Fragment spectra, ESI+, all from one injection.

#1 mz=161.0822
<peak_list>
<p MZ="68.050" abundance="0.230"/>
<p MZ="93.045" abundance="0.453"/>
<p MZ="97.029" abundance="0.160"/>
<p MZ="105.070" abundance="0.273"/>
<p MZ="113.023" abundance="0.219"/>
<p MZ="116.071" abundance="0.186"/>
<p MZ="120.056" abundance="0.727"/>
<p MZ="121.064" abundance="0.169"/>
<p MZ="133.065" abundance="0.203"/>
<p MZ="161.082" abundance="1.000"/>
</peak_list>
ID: Ion formula C8H9N4+; adduct and structure open. Estimated probability 1.00. RT 6 s.
Fragment ions: 68.050 C4H6N+ (C4H3N3 lost) | 93.045 C5H5N2+ (C3H4N2 lost) | 120.056 C6H6N3+ (C2H3N lost) | 121.064 C6H7N3+• | 161.082 C8H9N4+ (precursor)

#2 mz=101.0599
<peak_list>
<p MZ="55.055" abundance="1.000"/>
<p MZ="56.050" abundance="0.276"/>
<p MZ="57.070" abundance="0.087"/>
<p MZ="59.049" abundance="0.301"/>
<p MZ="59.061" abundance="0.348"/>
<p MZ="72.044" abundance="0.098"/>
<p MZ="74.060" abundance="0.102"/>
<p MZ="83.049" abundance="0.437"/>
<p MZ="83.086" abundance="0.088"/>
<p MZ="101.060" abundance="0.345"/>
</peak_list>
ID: Likely formula C5H8O2 ([M+H]+, ion C5H9O2+). Estimated probability 0.93. RT 6 s.
Candidates for C5H8O2 [M+H]+, with the chance of each: 0.24 5-valerolactone, O=C1CCCCO1 | 0.11 pent-2-enoic acid, CCC=CC(=O)O | 0.03 4-ethyloxetan-2-one, CCC1CC(=O)O1 | 0.03 Cyclobutanecarboxylic acid, O=C(O)C1CCC1 | 0.59 none of these
Fragment ions: 55.055 C4H7+ (CH2O2 lost) | 57.070 C4H9+ (CO2 lost) | 59.049 C3H7O+ (C2H2O lost) | 83.049 C5H7O+ (H2O lost) | 101.060 C5H9O2+ (precursor)

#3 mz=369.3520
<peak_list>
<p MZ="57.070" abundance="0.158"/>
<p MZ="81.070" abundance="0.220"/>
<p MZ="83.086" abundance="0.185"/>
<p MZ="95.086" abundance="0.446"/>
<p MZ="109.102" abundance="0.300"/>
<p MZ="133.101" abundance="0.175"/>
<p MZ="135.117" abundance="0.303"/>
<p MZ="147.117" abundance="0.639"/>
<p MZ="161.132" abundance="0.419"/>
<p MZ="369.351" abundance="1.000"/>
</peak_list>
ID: Ion formula C27H45+; adduct and structure open. Likely class: Steroids and steroid derivatives. Estimated probability 1.00. RT 8 s.
Fragment ions: 57.070 C4H9+ | 81.070 C6H9+ | 83.086 C6H11+ | 95.086 C7H11+ | 109.102 C8H13+ | 133.101 C10H13+ | 135.117 C10H15+ | 147.117 C11H15+ | 161.132 C12H17+ | 369.351 C27H45+ (precursor)

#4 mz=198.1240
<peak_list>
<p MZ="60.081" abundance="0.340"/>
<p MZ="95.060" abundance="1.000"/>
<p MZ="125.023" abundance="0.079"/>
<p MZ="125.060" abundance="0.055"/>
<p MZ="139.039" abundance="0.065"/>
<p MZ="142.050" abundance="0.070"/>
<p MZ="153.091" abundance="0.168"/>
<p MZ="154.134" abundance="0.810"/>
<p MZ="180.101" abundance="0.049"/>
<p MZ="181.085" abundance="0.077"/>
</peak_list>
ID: Ion formula C9H16N3O2+; adduct and structure open. Estimated probability 0.93. RT 17 s.
Candidates for C9H15N3O2 [M+H]+, with the chance of each: 0.25 Hercynine, C[N+](C)(C)C(Cc1cnc[nH]1)C(=O)[O-] | 0.75 none of these
Fragment ions: 60.081 C3H10N+ | 95.060 C5H7N2+ | 125.060 C7H9O2+ (C2H7N3 lost) | 154.134 C8H16N3+ (CO2 lost)

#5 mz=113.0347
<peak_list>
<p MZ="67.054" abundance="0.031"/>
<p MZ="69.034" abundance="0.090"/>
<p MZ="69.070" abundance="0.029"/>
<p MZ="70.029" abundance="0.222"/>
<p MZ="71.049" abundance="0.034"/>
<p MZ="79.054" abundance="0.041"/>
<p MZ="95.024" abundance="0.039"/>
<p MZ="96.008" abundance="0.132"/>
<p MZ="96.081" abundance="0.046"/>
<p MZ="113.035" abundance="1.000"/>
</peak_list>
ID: Likely formula C4H4N2O2 ([M+H]+, ion C4H5N2O2+). Estimated probability 0.99. RT 18 s.
Candidates for C4H4N2O2 [M+H]+, with the chance of each: 0.26 Uracil, O=c1cc[nH]c(=O)[nH]1 | 0.06 4-iminooxazin-3-one, N=c1cco[nH]c1=O | 0.68 none of these
Fragment ions: 70.029 C3H4NO+ (HNCO lost) | 95.024 C4H3N2O+ (H2O lost) | 96.008 C4H2NO2+ (NH3 lost) | 113.035 C4H5N2O2+ (precursor)

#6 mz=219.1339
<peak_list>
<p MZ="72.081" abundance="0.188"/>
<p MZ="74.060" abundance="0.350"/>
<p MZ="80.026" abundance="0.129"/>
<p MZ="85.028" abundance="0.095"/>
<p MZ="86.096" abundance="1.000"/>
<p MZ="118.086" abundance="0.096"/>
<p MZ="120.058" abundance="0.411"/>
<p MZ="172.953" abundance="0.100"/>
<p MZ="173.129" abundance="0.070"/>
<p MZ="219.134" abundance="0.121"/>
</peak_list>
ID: Likely formula C9H18N2O4 ([M+H]+, ion C9H19N2O4+). Estimated probability 0.96. RT 21 s.
Candidates for C9H18N2O4 [M+H]+, with the chance of each: 0.14 Leu-Ser, CC(C)CC(N)C(=O)NC(CO)C(=O)O | 0.07 isoleucylserine, CCC(C)C(N)C(=O)NC(CO)C(=O)O | 0.79 none of these
Fragment ions: 72.081 C4H10N+ | 74.060 C3H8NO+ | 80.026 C5H4O+• | 85.028 C4H5O2+ | 86.096 C5H12N+ | 118.086 C5H12NO2+ | 120.058 C8H8O+• | 173.129 C8H17N2O2+ (CH2O2 lost) | 219.134 C9H19N2O4+ (precursor)

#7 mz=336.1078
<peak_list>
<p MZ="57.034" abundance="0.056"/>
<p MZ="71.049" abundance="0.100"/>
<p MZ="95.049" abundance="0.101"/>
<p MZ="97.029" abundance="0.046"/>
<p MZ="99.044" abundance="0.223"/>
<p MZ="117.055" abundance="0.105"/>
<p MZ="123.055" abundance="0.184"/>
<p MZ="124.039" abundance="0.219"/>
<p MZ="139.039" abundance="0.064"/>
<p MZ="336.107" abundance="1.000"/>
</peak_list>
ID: Ion formula C16H18NO7+; adduct and structure open. Estimated probability 0.93. RT 24 s.
Fragment ions: 57.034 C3H5O+ | 71.049 C4H7O+ | 95.049 C6H7O+ | 97.029 C5H5O2+ | 99.044 C5H7O2+ | 117.055 C5H9O3+ | 124.039 C6H6NO2+ | 139.039 C7H7O3+ | 336.107 C16H18NO7+ (precursor)

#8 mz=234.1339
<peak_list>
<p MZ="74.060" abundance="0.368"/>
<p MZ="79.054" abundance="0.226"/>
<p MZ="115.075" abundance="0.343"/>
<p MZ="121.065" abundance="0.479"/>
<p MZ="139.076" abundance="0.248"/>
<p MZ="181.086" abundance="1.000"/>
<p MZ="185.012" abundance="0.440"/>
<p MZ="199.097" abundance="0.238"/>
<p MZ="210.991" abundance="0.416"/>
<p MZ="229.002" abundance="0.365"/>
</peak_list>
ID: Ion formula C10H20NO5+; adduct and structure open. Estimated probability 0.99. RT 28 s.
Fragment ions: 79.054 C6H7+ | 115.075 C6H11O2+ | 121.065 C8H9O+ | 139.076 C8H11O2+ (C2H9NO3 lost) | 181.086 C10H13O3+ (2 H2O + NH3 lost) | 199.097 C10H15O4+ (H2O + NH3 lost)

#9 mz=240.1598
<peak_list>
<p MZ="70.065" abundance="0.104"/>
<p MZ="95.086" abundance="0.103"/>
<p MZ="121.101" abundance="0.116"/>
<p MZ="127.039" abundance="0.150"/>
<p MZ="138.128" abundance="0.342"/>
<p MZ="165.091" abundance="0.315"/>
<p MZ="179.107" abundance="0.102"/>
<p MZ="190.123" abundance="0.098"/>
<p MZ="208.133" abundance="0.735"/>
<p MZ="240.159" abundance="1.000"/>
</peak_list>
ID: Ion formula C13H22NO3+; adduct and structure open. Estimated probability 0.99. RT 34 s.
Fragment ions: 70.065 C4H8N+ | 95.086 C7H11+ | 121.101 C9H13+ | 127.039 C6H7O3+ | 138.128 C9H16N+ | 165.091 C10H13O2+ (C3H9NO lost) | 179.107 C11H15O2+ (C2H7NO lost) | 190.123 C12H16NO+ (CH6O2 lost) | 208.133 C12H18NO2+ (CH4O lost) | 240.159 C13H22NO3+ (precursor)

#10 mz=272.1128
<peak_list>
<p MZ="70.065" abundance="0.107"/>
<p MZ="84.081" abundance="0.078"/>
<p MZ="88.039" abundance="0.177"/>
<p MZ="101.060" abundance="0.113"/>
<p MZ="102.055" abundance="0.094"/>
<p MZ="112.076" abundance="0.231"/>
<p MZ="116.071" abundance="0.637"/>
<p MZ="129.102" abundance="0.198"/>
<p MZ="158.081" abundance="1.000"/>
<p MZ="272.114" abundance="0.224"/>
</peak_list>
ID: Ion formula probably C12H18NO6+. Likely class: Carboxylic acids and derivatives. Estimated probability 0.81. RT 34 s.
Fragment ions: 70.065 C4H8N+ | 84.081 C5H10N+ | 88.039 C3H6NO2+ | 101.060 C5H9O2+ | 102.055 C4H8NO2+ | 112.076 C6H10NO+ | 116.071 C5H10NO2+ | 158.081 C7H12NO3+ | 272.114 C12H18NO6+ (precursor)

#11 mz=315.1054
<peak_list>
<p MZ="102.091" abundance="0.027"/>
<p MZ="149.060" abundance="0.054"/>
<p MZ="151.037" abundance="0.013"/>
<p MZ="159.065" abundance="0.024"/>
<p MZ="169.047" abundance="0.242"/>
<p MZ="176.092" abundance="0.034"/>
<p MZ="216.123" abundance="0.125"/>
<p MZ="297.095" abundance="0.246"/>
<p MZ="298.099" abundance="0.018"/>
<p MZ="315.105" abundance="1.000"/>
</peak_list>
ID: Ion formula C12H20NaO8+; adduct and structure open. Estimated probability 0.96. RT 36 s.
Fragment ions: 149.060 C9H9O2+ | 151.037 C6H8NaO3+ | 159.065 C7H11O4+ | 169.047 C6H10NaO4+ | 297.095 C12H18NaO7+ (H2O lost) | 315.105 C12H20NaO8+ (precursor)

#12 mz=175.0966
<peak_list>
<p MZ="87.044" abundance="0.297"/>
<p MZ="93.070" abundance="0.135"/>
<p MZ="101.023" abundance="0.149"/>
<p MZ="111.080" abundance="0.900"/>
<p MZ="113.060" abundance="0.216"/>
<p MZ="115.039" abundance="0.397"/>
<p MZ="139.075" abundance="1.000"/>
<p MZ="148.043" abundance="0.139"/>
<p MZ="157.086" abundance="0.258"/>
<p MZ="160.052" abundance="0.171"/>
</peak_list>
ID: Likely formula C8H14O4 ([M+H]+, ion C8H15O4+). Estimated probability 0.96. RT 45 s.
Fragment ions: 87.044 C4H7O2+ (C4H8O2 lost) | 93.070 C7H9+ (CH6O4 lost) | 101.023 C4H5O3+ (C4H10O lost) | 111.080 C7H11O+ (CH2O2 + H2O lost) | 113.060 C6H9O2+ (C2H6O2 lost) | 115.039 C5H7O3+ (C3H8O lost) | 139.075 C8H11O2+ (2 H2O lost) | 157.086 C8H13O3+ (H2O lost)

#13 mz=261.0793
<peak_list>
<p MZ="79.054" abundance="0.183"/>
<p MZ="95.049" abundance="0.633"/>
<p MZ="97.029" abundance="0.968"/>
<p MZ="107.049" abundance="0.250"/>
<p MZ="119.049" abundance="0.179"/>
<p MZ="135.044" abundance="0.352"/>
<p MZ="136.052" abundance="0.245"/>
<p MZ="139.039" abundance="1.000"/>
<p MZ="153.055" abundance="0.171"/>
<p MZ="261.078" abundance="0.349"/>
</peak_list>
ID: Formula only (level 4): C11H16O5S, [M+H]+. RT 52 s.
Fragment ions: 79.054 C6H7+ | 95.049 C6H7O+ | 97.029 C5H5O2+ | 107.049 C7H7O+ | 119.049 C8H7O+ | 135.044 C8H7O2+ | 136.052 C8H8O2+• | 139.039 C7H7O3+ | 153.055 C8H9O3+ | 261.078 C11H17O5S+ (precursor)

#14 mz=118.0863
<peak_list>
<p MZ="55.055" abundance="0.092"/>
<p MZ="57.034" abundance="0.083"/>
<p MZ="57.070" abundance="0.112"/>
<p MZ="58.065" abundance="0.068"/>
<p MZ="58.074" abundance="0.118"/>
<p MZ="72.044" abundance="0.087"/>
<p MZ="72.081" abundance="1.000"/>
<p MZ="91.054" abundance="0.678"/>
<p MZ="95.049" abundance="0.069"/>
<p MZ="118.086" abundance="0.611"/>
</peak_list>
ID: Ion formula C5H12NO2+; adduct and structure open. Estimated probability 1.00. RT 57 s.
Fragment ions: 55.055 C4H7+ (CH5NO2 lost) | 57.034 C3H5O+ (C2H7NO lost) | 57.070 C4H9+ (CH3NO2 lost) | 58.065 C3H8N+ (C2H4O2 lost) | 72.044 C3H6NO+ (C2H6O lost) | 72.081 C4H10N+ (CH2O2 lost) | 118.086 C5H12NO2+ (precursor)

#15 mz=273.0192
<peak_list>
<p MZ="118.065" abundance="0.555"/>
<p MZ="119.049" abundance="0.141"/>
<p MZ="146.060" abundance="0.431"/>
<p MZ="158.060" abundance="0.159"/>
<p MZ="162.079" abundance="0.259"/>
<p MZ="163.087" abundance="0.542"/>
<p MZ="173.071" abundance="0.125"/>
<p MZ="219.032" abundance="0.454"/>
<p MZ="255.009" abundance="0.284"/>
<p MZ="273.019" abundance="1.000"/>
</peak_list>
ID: Ion formula C11H11Cl2N2O2+; adduct and structure open. Estimated probability 0.95. RT 66 s.
Fragment ions: 118.065 C8H8N+ | 119.049 C8H7O+ | 146.060 C9H8NO+ | 158.060 C10H8NO+ | 162.079 C9H10N2O+• | 163.087 C9H11N2O+ | 173.071 C10H9N2O+ (CH2Cl2O lost) | 219.032 C11H8ClN2O+ (H3ClO lost) | 255.009 C11H9Cl2N2O+ (H2O lost) | 273.019 C11H11Cl2N2O2+ (precursor)

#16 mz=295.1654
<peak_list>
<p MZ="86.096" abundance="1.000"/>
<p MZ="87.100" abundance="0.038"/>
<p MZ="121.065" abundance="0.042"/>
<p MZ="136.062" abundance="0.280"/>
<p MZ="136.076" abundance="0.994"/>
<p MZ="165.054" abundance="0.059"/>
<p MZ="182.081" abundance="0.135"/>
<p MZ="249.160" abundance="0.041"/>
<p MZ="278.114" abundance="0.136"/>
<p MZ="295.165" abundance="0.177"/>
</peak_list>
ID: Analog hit: H-Leu-Phe-OH | CC(C)CC(N)C(=O)NC(Cc1ccccc1)C(=O)O | [M+H]+ | delta +15.9949 | +O. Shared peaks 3, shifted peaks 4. Formula C15H22N2O4, [M+H]+. The link is tentative. RT 66 s.
Fragment ions: 86.096 C5H12N+ | 121.065 C8H9O+ | 136.076 C8H10NO+ | 182.081 C9H12NO3+ | 295.165 C15H23N2O4+ (precursor)

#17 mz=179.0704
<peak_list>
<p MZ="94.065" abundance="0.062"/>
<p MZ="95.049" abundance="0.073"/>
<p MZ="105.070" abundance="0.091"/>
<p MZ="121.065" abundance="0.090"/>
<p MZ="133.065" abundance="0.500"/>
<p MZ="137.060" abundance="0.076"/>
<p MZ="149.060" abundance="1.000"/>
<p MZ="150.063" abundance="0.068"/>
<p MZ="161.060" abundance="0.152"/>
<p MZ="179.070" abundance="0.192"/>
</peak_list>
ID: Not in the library, but it fragments like Vanillin (COc1cc(C=O)ccc1O) offset by +26.0157 = +C2H2. (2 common, 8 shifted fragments) So [M+H]+ of C10H10O3. The formula is firmer than the structure. RT 108 s.
Fragment ions: 95.049 C6H7O+ (C4H4O2 lost) | 105.070 C8H9+ (C2H2O3 lost) | 121.065 C8H9O+ (C2H2O2 lost) | 133.065 C9H9O+ (CH2O2 lost) | 137.060 C8H9O2+ (C2H2O lost) | 149.060 C9H9O2+ (CH2O lost) | 161.060 C10H9O2+ (H2O lost) | 179.070 C10H11O3+ (precursor)

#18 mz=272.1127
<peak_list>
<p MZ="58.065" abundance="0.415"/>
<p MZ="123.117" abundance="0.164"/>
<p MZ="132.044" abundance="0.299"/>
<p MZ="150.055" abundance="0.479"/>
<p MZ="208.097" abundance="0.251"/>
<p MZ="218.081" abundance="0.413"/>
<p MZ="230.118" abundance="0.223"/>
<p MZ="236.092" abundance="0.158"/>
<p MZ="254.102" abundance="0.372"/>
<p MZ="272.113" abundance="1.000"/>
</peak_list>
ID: Likely formula C12H17NO6 ([M+H]+, ion C12H18NO6+). Likely class: Benzene and substituted derivatives. Estimated probability 0.98. RT 118 s.
Candidates for C12H17NO6 [M+H]+, with the chance of each: 0.15 O=C(O)c1ccccc1NCC(O)C(O)C(O)CO | 0.03 O=C(O)c1ccc(NCC(O)C(O)C(O)CO)cc1 (in silico) | 0.82 none of these
Fragment ions: 58.065 C3H8N+ | 123.117 C9H15+ | 132.044 C8H6NO+ | 150.055 C8H8NO2+ | 208.097 C11H14NO3+ (CH2O2 + H2O lost) | 218.081 C12H12NO3+ (3 H2O lost) | 236.092 C12H14NO4+ (2 H2O lost) | 254.102 C12H16NO5+ (H2O lost) | 272.113 C12H18NO6+ (precursor)

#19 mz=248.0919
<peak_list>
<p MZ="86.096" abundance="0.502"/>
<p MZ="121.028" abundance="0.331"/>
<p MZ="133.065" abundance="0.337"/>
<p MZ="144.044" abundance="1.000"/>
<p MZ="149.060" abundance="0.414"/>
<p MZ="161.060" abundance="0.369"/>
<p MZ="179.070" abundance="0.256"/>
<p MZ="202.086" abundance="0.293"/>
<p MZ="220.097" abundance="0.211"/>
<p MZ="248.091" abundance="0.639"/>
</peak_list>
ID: Ion formula C13H14NO4+; adduct and structure open. Estimated probability 0.98. RT 124 s.
Fragment ions: 121.028 C7H5O2+ | 133.065 C9H9O+ | 144.044 C9H6NO+ | 149.060 C9H9O2+ (C4H5NO2 lost) | 161.060 C10H9O2+ (C3H5NO2 lost) | 179.070 C10H11O3+ (C3H3NO lost) | 202.086 C12H12NO2+ (CH2O2 lost) | 220.097 C12H14NO3+ (CO lost) | 248.091 C13H14NO4+ (precursor)

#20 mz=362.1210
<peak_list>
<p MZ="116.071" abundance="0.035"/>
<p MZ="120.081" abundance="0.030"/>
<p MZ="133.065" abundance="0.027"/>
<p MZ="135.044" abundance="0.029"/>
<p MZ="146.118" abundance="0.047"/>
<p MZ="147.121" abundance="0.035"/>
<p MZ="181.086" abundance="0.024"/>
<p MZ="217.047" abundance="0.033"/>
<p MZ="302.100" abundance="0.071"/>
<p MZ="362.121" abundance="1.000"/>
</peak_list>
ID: Likely formula C16H21NO7 ([M+Na]+, ion C16H21NNaO7+). This ion alone may not settle the call. Estimated probability 0.90. RT 152 s.
Fragment ions: 116.071 C5H10NO2+ | 120.081 C8H10N+ | 133.065 C9H9O+ | 135.044 C8H7O2+ | 146.118 C7H16NO2+ | 181.086 C10H13O3+ | 217.047 C10H10NaO4+ | 302.100 C14H17NNaO5+ (C2H4O2 lost) | 362.121 C16H21NNaO7+ (precursor)

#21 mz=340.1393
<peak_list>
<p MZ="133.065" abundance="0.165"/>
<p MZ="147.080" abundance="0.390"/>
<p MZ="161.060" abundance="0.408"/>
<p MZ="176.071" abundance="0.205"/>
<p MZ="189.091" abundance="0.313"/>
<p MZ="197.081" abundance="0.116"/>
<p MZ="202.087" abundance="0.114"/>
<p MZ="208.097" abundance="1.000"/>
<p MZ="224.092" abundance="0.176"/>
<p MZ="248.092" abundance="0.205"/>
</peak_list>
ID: Likely formula C16H21NO7 ([M+H]+, ion C16H22NO7+). Estimated probability 0.98. RT 154 s.
Fragment ions: 133.065 C9H9O+ | 147.080 C10H11O+ | 161.060 C10H9O2+ | 176.071 C10H10NO2+ | 189.091 C12H13O2+ | 197.081 C10H13O4+ | 202.087 C12H12NO2+ | 208.097 C11H14NO3+ | 224.092 C11H14NO4+ | 248.092 C13H14NO4+ (C3H8O3 lost)

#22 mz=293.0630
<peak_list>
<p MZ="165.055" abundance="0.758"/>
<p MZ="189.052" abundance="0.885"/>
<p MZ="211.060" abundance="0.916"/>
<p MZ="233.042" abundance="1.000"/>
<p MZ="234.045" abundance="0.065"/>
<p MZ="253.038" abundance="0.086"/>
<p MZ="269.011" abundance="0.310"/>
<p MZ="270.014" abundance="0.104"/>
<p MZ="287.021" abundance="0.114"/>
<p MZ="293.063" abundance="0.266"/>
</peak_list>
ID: Likely formula C12H14O7 ([M+Na]+, ion C12H14NaO7+). Estimated probability 0.97. RT 161 s.
Fragment ions: 165.055 C9H9O3+ | 189.052 C9H10NaO3+ | 211.060 C10H11O5+ (C2H3NaO2 lost) | 233.042 C10H10NaO5+ (C2H4O2 lost) | 293.063 C12H14NaO7+ (precursor)

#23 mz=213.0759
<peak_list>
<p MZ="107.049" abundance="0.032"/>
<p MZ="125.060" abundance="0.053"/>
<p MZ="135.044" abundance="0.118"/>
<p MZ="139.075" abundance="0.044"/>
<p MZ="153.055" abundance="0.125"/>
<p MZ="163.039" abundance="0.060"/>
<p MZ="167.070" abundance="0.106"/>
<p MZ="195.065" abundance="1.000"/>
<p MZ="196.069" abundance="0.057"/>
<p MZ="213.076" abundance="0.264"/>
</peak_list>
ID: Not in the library, but it fragments like 1-acetyl-2,4-dimethoxybenzene (COc1ccc(C(C)=O)c(OC)c1) offset by +31.9898 = +O2. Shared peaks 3, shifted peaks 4. Likely C10H12O5, observed as [M+H]+. Most simply two more oxygens, position undetermined. Treat the relationship as a lead only. RT 168 s.
Fragment ions: 107.049 C7H7O+ | 135.044 C8H7O2+ (C2H6O3 lost) | 139.075 C8H11O2+ (C2H2O3 lost) | 153.055 C8H9O3+ (C2H4O2 lost) | 163.039 C9H7O3+ (CH6O2 lost) | 167.070 C9H11O3+ (CH2O2 lost) | 195.065 C10H11O4+ (H2O lost) | 213.076 C10H13O5+ (precursor)

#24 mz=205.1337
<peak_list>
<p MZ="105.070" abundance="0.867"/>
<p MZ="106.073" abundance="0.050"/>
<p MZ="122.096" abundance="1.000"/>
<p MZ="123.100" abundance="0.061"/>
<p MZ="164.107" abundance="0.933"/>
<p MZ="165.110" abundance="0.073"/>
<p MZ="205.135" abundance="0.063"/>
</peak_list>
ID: Ion formula C12H17N2O+; adduct and structure open. Estimated probability 1.00. RT 193 s.
Fragment ions: 105.070 C8H9+ | 122.096 C8H12N+ (C4H5NO lost) | 164.107 C10H14NO+ (C2H3N lost) | 205.135 C12H17N2O+ (precursor)

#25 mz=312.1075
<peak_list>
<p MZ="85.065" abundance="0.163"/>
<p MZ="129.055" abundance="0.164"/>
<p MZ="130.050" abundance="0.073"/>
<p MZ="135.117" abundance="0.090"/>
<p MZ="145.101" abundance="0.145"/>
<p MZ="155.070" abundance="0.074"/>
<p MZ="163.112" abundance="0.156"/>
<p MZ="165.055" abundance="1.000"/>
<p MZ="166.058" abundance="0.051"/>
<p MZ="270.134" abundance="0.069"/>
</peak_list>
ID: Ion formula C14H18NO7+; adduct and structure open. Likely class: Carboxylic acids and derivatives. Estimated probability 0.99. RT 198 s.
Fragment ions: 85.065 C5H9O+ | 129.055 C6H9O3+ | 130.050 C5H8NO3+ | 135.117 C10H15+ | 145.101 C11H13+ | 155.070 C8H11O3+ | 163.112 C11H15O+ | 165.055 C9H9O3+

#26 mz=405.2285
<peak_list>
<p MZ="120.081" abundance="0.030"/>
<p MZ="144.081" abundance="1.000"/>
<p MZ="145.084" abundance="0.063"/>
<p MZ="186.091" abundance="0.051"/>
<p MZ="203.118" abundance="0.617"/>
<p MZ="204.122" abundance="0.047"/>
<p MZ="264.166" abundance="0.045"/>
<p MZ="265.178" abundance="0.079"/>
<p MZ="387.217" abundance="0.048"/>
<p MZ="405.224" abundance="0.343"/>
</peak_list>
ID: Ion formula C24H29N4O2+; adduct and structure open. Likely class: Indoles and derivatives. Estimated probability 0.99. RT 208 s.
Fragment ions: 144.081 C10H10N+ | 186.091 C12H12NO+ | 203.118 C12H15N2O+ | 387.217 C24H27N4O+ (H2O lost) | 405.224 C24H29N4O2+ (precursor)

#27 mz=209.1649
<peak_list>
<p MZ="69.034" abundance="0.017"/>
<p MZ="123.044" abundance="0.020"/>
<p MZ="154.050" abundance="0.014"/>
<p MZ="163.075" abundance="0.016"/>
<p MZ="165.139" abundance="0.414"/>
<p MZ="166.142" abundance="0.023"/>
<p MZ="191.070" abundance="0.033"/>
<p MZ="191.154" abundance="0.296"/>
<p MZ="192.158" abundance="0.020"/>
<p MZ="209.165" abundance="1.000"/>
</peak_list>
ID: Likely formula C12H20N2O ([M+H]+, ion C12H21N2O+). Estimated probability 0.92. RT 210 s.
Fragment ions: 69.034 C4H5O+ | 165.139 C10H17N2+ (C2H4O lost) | 191.154 C12H19N2+ (H2O lost) | 209.165 C12H21N2O+ (precursor)

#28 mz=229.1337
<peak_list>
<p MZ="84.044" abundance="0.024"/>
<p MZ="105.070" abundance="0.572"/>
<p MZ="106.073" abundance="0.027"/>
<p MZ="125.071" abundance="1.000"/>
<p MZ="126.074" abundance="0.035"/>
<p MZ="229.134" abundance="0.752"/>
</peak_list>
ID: Likely formula C14H16N2O ([M+H]+, ion C14H17N2O+). Estimated probability 0.88. RT 223 s.
Fragment ions: 105.070 C8H9+ | 125.071 C6H9N2O+ | 229.134 C14H17N2O+ (precursor)

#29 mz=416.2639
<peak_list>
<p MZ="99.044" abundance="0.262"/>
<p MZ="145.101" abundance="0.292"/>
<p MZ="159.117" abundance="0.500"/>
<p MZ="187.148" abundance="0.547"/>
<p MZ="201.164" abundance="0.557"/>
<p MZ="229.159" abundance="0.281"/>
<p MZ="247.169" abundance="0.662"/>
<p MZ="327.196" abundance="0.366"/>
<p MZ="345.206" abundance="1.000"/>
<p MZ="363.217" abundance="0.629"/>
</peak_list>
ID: Ion formula C21H38NO7+; adduct and structure open. Estimated probability 0.93. RT 223 s.
Fragment ions: 99.044 C5H7O2+ | 145.101 C11H13+ | 159.117 C12H15+ | 187.148 C14H19+ | 201.164 C15H21+ | 327.196 C21H27O3+ (H11NO4 lost) | 345.206 C21H29O4+ (H9NO3 lost) | 363.217 C21H31O5+ (2 H2O + NH3 lost)

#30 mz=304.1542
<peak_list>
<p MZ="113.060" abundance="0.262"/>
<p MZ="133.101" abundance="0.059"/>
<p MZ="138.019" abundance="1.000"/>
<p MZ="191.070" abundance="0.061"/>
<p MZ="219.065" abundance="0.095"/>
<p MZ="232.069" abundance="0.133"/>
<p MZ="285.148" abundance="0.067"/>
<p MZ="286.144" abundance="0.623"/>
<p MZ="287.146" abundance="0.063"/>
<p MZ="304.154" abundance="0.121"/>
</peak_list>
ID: Likely formula C17H21NO4 ([M+H]+, ion C17H22NO4+). Estimated probability 0.99. RT 226 s.
Candidates for C17H21NO4 [M+H]+, with the chance of each: 0.11 Solanapyrone F, CC1C=CC2CC(O)CCC2C1c1cc(N)c(C=O)c(=O)o1 | 0.89 none of these
Fragment ions: 113.060 C6H9O2+ | 133.101 C10H13+ | 138.019 C6H4NO3+ | 191.070 C11H11O3+ | 219.065 C12H11O4+ (C5H11N lost) | 286.144 C17H20NO3+ (H2O lost) | 304.154 C17H22NO4+ (precursor)

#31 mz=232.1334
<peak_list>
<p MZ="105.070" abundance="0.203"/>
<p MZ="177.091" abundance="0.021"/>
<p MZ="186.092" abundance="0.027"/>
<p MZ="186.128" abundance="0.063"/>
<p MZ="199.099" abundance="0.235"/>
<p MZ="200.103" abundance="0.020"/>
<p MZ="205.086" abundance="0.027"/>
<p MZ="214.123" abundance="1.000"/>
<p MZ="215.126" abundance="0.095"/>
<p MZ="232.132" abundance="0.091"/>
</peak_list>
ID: Likely formula C14H17NO2 ([M+H]+, ion C14H18NO2+). Estimated probability 0.87. RT 228 s.
Fragment ions: 105.070 C8H9+ | 186.128 C13H16N+ (CH2O2 lost) | 199.099 C13H13NO+• | 214.123 C14H16NO+ (H2O lost) | 232.132 C14H18NO2+ (precursor)

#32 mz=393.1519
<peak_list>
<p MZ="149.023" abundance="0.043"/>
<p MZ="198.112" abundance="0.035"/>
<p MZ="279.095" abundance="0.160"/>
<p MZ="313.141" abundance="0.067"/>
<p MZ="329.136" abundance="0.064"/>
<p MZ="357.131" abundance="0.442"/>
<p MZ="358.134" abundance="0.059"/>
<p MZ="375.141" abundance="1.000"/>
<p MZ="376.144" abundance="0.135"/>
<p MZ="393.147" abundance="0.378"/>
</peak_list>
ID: Likely formula C18H26O8 ([M+Na]+, ion C18H26NaO8+). Estimated probability 0.97. RT 234 s.
Candidates for C18H26O8 [M+Na]+, with the chance of each: 0.07 O=C(O)C1CCC(CCC2CCC(C(=O)O)C(C(=O)O)C2)CC1C(=O)O | 0.05 O=C(O)CCC1(CCC(=O)O)C=CCCC1(CCC(=O)O)CCC(=O)O (in silico) | 0.04 C=CCCCCCCCCC1CC2(OC(=O)C(O)C2(O)C(=O)O)C(=O)O1 | 0.04 CC(C1CCCC(C(=O)O)C1C(=O)O)C1CCCC(C(=O)O)C1C(=O)O | 0.80 none of these
Fragment ions: 149.023 C8H5O3+ | 313.141 C17H22NaO4+ (CH4O4 lost) | 329.136 C17H22NaO5+ (CH2O2 + H2O lost) | 375.141 C18H24NaO7+ (H2O lost)

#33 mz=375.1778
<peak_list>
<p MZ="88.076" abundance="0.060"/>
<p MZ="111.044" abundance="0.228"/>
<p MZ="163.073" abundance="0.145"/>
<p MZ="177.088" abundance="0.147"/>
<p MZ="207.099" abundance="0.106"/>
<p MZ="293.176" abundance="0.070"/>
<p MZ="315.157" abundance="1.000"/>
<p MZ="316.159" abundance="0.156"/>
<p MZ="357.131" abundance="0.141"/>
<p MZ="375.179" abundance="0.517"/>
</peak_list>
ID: Likely formula C19H28O6 ([M+Na]+, ion C19H28NaO6+). Estimated probability 0.96. RT 251 s.
Candidates for C19H28O6 [M+Na]+, with the chance of each: 0.08 CC(=O)OCC12OC3C=C(C)C(O)CC3(C)C1(C)CCC2OC(C)=O | 0.03 C=CC(C)C(=O)C=C(CCC(=C)COC(C)=O)C(C)(O)COC(C)=O | 0.89 none of these
Fragment ions: 111.044 C6H7O2+ | 163.073 C8H12NaO2+ | 177.088 C9H14NaO2+ | 207.099 C10H16NaO3+ | 293.176 C17H25O4+ (C2H3NaO2 lost) | 315.157 C17H24NaO4+ (C2H4O2 lost) | 375.179 C19H28NaO6+ (precursor)

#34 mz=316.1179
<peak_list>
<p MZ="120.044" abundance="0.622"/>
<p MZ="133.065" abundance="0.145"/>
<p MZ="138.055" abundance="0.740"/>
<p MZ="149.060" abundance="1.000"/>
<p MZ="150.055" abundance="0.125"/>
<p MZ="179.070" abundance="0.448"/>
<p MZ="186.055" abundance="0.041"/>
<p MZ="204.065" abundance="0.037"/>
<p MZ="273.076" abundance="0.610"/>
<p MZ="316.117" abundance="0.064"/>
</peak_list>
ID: Likely formula C17H17NO5 ([M+H]+, ion C17H18NO5+). Estimated probability 0.73. RT 252 s.
Fragment ions: 120.044 C7H6NO+ | 133.065 C9H9O+ | 138.055 C7H8NO2+ | 149.060 C9H9O2+ | 150.055 C8H8NO2+ | 179.070 C10H11O3+ | 186.055 C11H8NO2+ | 273.076 C15H13O5+ (C2H5N lost) | 316.117 C17H18NO5+ (precursor)

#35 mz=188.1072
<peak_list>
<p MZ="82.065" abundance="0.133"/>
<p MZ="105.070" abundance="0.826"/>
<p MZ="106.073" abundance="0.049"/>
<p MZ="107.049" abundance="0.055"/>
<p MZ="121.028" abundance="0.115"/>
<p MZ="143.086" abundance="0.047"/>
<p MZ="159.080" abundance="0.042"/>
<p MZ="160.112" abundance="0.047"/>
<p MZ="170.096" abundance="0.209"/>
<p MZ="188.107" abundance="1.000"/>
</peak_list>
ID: Ion formula C12H14NO+; adduct and structure open. Estimated probability 0.95. RT 252 s.
Fragment ions: 82.065 C5H8N+ | 105.070 C8H9+ (C4H5NO lost) | 107.049 C7H7O+ (C5H7N lost) | 143.086 C11H11+ (CH3NO lost) | 159.080 C11H11O+ (CH3N lost) | 160.112 C11H14N+ (CO lost) | 170.096 C12H12N+ (H2O lost) | 188.107 C12H14NO+ (precursor)

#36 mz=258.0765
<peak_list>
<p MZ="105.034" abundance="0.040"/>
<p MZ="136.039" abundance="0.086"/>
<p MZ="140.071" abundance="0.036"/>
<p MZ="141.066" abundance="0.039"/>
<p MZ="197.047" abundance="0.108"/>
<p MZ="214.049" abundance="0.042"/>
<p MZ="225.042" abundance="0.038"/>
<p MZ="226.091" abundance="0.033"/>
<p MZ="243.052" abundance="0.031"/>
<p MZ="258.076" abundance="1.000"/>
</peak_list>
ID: Likely formula C14H11NO4 ([M+H]+, ion C14H12NO4+). Estimated probability 0.94. RT 256 s.
Fragment ions: 105.034 C7H5O+ | 136.039 C7H6NO2+ | 197.047 C12H7NO2+• | 214.049 C12H8NO3+ (C2H4O lost) | 225.042 C13H7NO3+• | 258.076 C14H12NO4+ (precursor)

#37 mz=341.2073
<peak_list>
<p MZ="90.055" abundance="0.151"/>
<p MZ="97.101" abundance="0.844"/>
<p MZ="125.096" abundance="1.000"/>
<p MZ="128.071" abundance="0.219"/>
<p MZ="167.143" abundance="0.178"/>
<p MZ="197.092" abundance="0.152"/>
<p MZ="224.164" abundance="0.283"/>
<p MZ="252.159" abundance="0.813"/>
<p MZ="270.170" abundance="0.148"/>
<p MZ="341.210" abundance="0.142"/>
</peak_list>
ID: Ion formula probably C17H29N2O5+. Estimated probability 0.81. RT 283 s.
Fragment ions: 90.055 C3H8NO2+ | 97.101 C7H13+ | 125.096 C8H13O+ | 128.071 C6H10NO2+ | 167.143 C11H19O+ | 197.092 C9H13N2O3+ | 224.164 C13H22NO2+ | 252.159 C14H22NO3+ (C3H7NO2 lost) | 270.170 C14H24NO4+ (C3H5NO lost) | 341.210 C17H29N2O5+ (precursor)

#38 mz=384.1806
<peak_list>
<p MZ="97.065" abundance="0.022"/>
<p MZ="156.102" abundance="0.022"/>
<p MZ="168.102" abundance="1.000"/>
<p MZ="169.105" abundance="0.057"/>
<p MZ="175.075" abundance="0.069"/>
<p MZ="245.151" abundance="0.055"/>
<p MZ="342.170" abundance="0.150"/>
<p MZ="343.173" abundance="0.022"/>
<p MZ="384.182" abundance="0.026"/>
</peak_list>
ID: Ion formula probably C22H26NO5+. This ion alone may not settle the call. Estimated probability 0.85. RT 291 s.
Fragment ions: 168.102 C9H14NO2+ | 175.075 C11H11O2+ | 342.170 C20H24NO4+ (C2H2O lost) | 384.182 C22H26NO5+ (precursor)

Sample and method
Mass spectrometer: Q Exactive
Run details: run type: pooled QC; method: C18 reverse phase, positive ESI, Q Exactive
Data set: Chemical and Genetic Fungal Diversity
